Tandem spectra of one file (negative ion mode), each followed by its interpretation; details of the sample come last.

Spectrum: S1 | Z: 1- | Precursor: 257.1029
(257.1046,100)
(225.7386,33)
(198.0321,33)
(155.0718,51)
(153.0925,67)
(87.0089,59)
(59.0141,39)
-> Ion formula C12H17O6-; adduct and structure open. (p = 0.98). tR 318 s. CE 30.
Assigned peaks: 257.1046 C12H17O6- (precursor); 155.0718 C8H11O3- (C4H6O3 lost); 153.0925 C9H13O2- (C3H4O4 lost); 87.0089 C3H3O3- (C9H14O3 lost); 59.0141 C2H3O2- (C10H14O4 lost)

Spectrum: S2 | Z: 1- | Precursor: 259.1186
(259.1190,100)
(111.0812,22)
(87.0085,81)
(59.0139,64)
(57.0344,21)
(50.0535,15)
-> Ion formula C12H19O6-; adduct and structure open. (p = 1.00). tR 321 s. CE 30.
Assigned peaks: 259.1190 C12H19O6- (precursor); 111.0812 C7H11O- (C5H8O5 lost); 87.0085 C3H3O3- (C9H16O3 lost); 59.0139 C2H3O2-; 57.0344 C3H5O-

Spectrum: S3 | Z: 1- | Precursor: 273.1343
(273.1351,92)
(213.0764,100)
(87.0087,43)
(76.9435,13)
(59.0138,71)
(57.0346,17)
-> Ion formula C13H21O6-; adduct and structure open. (p = 1.00). tR 321 s. CE 30.
Assigned peaks: 273.1351 C13H21O6- (precursor); 213.0764 C10H13O5- (C3H8O lost); 87.0087 C3H3O3- (C10H18O3 lost); 59.0138 C2H3O2-; 57.0346 C3H5O-

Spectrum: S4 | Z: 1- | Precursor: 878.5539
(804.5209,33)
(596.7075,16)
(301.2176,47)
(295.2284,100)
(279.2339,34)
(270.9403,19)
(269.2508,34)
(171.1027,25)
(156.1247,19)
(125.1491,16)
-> Likely formula C46H78NO9P ([M+CH3COO]-, ion C48H81NO11P-). Likely class: Glycerophospholipids. (p = 0.91). tR 316 s. CE 30.
Assigned peaks: 301.2176 C20H29O2-; 295.2284 C18H31O3-; 279.2339 C18H31O2-; 171.1027 C9H15O3-

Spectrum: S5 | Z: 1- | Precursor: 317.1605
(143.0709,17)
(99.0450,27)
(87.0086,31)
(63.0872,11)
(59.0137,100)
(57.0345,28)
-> Ion formula C15H25O7-; adduct and structure open. (p = 0.92). tR 321 s. CE 30.
Assigned peaks: 143.0709 C7H11O3- (C8H14O4 lost); 99.0450 C5H7O2-; 87.0086 C3H3O3-; 59.0137 C2H3O2-; 57.0345 C3H5O-

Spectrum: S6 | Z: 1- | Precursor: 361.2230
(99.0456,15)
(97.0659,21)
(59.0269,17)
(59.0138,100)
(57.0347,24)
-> Ion formula C18H33O7-; adduct and structure open. (p = 0.91). tR 319 s. CE 30.
Assigned peaks: 99.0456 C5H7O2-; 97.0659 C6H9O-; 59.0138 C2H3O2-; 57.0347 C3H5O-

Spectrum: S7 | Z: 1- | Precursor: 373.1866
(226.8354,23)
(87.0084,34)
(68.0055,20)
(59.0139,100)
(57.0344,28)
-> Ion formula C18H29O8-; adduct and structure open. (p = 0.90). tR 320 s. CE 30.
Assigned peaks: 87.0084 C3H3O3-; 59.0139 C2H3O2-; 57.0344 C3H5O-

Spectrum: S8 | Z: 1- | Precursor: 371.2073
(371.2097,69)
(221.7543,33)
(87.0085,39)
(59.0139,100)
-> Ion formula C19H31O7-; adduct and structure open. (p = 0.93). tR 321 s. CE 30.
Assigned peaks: 371.2097 C19H31O7- (precursor); 87.0085 C3H3O3-; 59.0139 C2H3O2-

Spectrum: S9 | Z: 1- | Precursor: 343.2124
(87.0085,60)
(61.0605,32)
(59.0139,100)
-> Ion formula C18H31O6-; adduct and structure open. (p = 0.98). tR 318 s. CE 30.
Assigned peaks: 87.0085 C3H3O3-; 59.0139 C2H3O2-

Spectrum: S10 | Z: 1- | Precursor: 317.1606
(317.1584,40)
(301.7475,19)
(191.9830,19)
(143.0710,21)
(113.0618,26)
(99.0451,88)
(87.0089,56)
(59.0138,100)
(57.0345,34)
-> Ion formula C15H25O7-; adduct and structure open. (p = 0.92). tR 315 s. CE 30.
Assigned peaks: 317.1584 C15H25O7- (precursor); 143.0710 C7H11O3- (C8H14O4 lost); 113.0618 C6H9O2-; 99.0451 C5H7O2-; 87.0089 C3H3O3-; 59.0138 C2H3O2-; 57.0345 C3H5O-

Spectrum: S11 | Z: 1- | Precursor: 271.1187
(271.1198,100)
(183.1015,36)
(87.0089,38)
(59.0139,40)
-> Ion formula C13H19O6-; adduct and structure open. (p = 0.99). tR 317 s. CE 30.
Assigned peaks: 271.1198 C13H19O6- (precursor); 87.0089 C3H3O3- (C10H16O3 lost); 59.0139 C2H3O2-

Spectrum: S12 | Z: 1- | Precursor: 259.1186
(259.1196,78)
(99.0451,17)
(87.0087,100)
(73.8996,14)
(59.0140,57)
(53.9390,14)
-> Ion formula C12H19O6-; adduct and structure open. (p = 0.97). tR 315 s. CE 30.
Candidates for C12H20O6 [M-H]-, with the chance of each: 0.09 8-[(2S,4S)-2,4-dihydroxy-3-oxooxolan-2-yl]octanoic acid, O=C(O)CCCCCCCC1(O)OCC(O)C1=O; 0.04 2,4-dihydroxy-2,4-dimethyl-3,5-dioxodecanoic acid, CCCCCC(=O)C(C)(O)C(=O)C(C)(O)C(=O)O; 0.03 CC1CC(O)CCCC(O)C(=O)C(O)CC(=O)O1 (in silico); 0.84 other
Assigned peaks: 259.1196 C12H19O6- (precursor); 99.0451 C5H7O2- (C7H12O4 lost); 87.0087 C3H3O3- (C9H16O3 lost); 59.0140 C2H3O2-

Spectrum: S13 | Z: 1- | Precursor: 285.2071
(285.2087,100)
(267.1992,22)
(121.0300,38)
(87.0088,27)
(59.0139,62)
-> Ion formula C16H29O4-; adduct and structure open. (p = 1.00). tR 316 s. CE 30.
Assigned peaks: 285.2087 C16H29O4- (precursor); 121.0300 C7H5O2- (C9H24O2 lost); 87.0088 C3H3O3- (C13H26O lost); 59.0139 C2H3O2-

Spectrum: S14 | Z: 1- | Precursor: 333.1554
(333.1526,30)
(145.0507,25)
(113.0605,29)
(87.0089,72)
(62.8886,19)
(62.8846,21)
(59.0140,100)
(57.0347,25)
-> Ion formula C15H25O8-; adduct and structure open. (p = 0.94). tR 322 s. CE 30.
Assigned peaks: 333.1526 C15H25O8- (precursor); 145.0507 C6H9O4- (C9H16O4 lost); 113.0605 C6H9O2-; 87.0089 C3H3O3-; 59.0140 C2H3O2-; 57.0347 C3H5O-

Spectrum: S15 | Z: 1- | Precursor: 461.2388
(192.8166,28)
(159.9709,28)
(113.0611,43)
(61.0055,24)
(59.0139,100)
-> Ion formula C22H37O10-; adduct and structure open. (p = 0.92). tR 320 s. CE 30.
Assigned peaks: 113.0611 C6H9O2-; 59.0139 C2H3O2-

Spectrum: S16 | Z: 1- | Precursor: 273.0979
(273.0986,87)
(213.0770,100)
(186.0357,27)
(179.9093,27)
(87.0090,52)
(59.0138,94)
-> Ion formula C12H17O7-; adduct and structure open. (p = 0.98). tR 317 s. CE 30.
Assigned peaks: 273.0986 C12H17O7- (precursor); 213.0770 C10H13O5- (C2H4O2 lost); 87.0090 C3H3O3- (C9H14O4 lost); 59.0138 C2H3O2-

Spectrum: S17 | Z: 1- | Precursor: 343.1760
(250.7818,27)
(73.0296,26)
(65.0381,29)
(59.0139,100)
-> Ion formula C17H27O7-; adduct and structure open. (p = 0.95). tR 319 s. CE 30.
Assigned peaks: 73.0296 C3H5O2-; 59.0139 C2H3O2-

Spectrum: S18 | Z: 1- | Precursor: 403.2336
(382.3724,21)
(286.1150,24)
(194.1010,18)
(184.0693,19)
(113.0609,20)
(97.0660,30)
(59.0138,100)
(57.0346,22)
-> Ion formula C20H35O8-; adduct and structure open. (p = 0.98). tR 318 s. CE 30.
Assigned peaks: 113.0609 C6H9O2-; 97.0660 C6H9O-; 59.0138 C2H3O2-; 57.0346 C3H5O-

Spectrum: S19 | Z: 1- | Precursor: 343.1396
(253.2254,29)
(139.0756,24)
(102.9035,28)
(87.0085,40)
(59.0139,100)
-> Ion formula C16H23O8-; adduct and structure open. (p = 0.96). tR 315 s. CE 30.
Assigned peaks: 139.0756 C8H11O2-; 87.0085 C3H3O3-; 59.0139 C2H3O2-

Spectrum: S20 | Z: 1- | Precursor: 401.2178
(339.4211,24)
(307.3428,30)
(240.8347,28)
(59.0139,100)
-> Ion formula C20H33O8-; adduct and structure open. (p = 0.90). tR 316 s. CE 30.
Assigned peaks: 59.0139 C2H3O2-

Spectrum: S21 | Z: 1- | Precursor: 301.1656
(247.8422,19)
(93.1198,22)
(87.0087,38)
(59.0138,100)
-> Ion formula C15H25O6-; adduct and structure open. (p = 0.97). tR 316 s. CE 30.
Assigned peaks: 87.0087 C3H3O3-; 59.0138 C2H3O2-

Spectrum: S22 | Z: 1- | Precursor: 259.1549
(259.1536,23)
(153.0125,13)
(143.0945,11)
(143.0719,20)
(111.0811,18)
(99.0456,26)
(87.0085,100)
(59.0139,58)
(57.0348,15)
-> Ion formula C13H23O5-; adduct and structure open. (p = 1.00). tR 320 s. CE 30.
Assigned peaks: 259.1536 C13H23O5- (precursor); 143.0719 C7H11O3- (C6H12O2 lost); 111.0811 C7H11O- (C6H12O4 lost); 99.0456 C5H7O2- (C8H16O3 lost); 87.0085 C3H3O3- (C10H20O2 lost); 59.0139 C2H3O2-; 57.0348 C3H5O-

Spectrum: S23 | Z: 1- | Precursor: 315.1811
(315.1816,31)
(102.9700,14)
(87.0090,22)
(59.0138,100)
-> Ion formula C16H27O6-; adduct and structure open. (p = 0.92). tR 320 s. CE 30.
Assigned peaks: 315.1816 C16H27O6- (precursor); 87.0090 C3H3O3-; 59.0138 C2H3O2-

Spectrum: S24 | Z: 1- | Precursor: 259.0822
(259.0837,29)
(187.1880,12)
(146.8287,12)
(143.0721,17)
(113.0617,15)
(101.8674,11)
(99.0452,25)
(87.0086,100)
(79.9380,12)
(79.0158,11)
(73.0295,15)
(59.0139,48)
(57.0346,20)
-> Ion formula C11H15O7-; adduct and structure open. (p = 0.99). tR 319 s. CE 30.
Assigned peaks: 259.0837 C11H15O7- (precursor); 143.0721 C7H11O3- (C4H4O4 lost); 113.0617 C6H9O2- (C5H6O5 lost); 99.0452 C5H7O2- (C6H8O5 lost); 87.0086 C3H3O3- (C8H12O4 lost); 73.0295 C3H5O2- (C8H10O5 lost); 59.0139 C2H3O2-; 57.0346 C3H5O-

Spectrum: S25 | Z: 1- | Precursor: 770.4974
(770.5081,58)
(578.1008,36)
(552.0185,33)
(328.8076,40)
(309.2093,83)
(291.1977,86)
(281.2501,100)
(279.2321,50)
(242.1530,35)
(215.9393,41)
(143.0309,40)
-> Unassigned. tR 316 s. CE 30.

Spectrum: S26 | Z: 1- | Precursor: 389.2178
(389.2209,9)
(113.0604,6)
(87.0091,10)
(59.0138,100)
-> Ion formula C19H33O8-; adduct and structure open. (p = 0.95). tR 321 s. CE 30.
Assigned peaks: 389.2209 C19H33O8- (precursor); 113.0604 C6H9O2-; 87.0091 C3H3O3-; 59.0138 C2H3O2-

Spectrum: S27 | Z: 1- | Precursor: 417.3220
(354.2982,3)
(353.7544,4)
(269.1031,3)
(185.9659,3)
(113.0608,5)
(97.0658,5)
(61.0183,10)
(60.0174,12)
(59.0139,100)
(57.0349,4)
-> Ion formula C23H45O6-; adduct and structure open. (p = 0.97). tR 321 s. CE 30.
Assigned peaks: 113.0608 C6H9O2-; 97.0658 C6H9O-; 59.0139 C2H3O2-; 57.0349 C3H5O-

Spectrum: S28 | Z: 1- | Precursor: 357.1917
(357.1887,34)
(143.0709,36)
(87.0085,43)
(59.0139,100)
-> Ion formula C18H29O7-; adduct and structure open. (p = 0.99). tR 317 s. CE 30.
Assigned peaks: 357.1887 C18H29O7- (precursor); 143.0709 C7H11O3-; 87.0085 C3H3O3-; 59.0139 C2H3O2-

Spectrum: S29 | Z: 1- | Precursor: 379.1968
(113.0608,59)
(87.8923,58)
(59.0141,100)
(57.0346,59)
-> Ion formula C17H31O9-; adduct and structure open. (p = 0.92). tR 321 s. CE 30.
Assigned peaks: 113.0608 C6H9O2-; 59.0141 C2H3O2-; 57.0346 C3H5O-

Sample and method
MS platform: Thermo Orbitrap ID-X Tribrid
Run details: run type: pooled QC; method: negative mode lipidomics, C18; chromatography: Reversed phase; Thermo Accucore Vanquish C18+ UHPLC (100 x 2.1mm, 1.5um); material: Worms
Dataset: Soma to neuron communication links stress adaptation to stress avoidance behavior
